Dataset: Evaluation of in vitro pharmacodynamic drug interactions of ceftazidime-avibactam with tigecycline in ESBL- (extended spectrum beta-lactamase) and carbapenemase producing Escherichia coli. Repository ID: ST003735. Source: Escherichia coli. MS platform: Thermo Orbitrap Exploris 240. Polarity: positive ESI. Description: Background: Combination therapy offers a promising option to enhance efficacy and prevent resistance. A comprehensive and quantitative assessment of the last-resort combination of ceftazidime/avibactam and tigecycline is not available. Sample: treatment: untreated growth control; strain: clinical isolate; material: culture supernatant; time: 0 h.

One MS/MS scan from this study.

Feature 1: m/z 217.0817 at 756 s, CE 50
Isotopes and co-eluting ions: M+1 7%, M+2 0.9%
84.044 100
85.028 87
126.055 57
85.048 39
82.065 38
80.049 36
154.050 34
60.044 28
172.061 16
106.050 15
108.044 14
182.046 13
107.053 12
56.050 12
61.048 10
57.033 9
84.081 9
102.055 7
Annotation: Ion formula C8H13N2O5+; adduct and structure open. Likely class: Carboxylic acids and derivatives. (p = 1.00).
Peak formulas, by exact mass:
- 56.050 C3H6N+
- 57.033 C3H5O+
- 60.044 C2H6NO+
- 80.049 C5H6N+
- 82.065 C5H8N+
- 84.044 C4H6NO+
- 84.081 C5H10N+
- 85.028 C4H5O2+
- 102.055 C4H8NO2+
- 106.050 C3H8NO3+
- 108.044 C6H6NO+
- 126.055 C6H8NO2+
- 154.050 C7H8NO3+
- 172.061 C7H10NO4+
- 182.046 C8H8NO4+
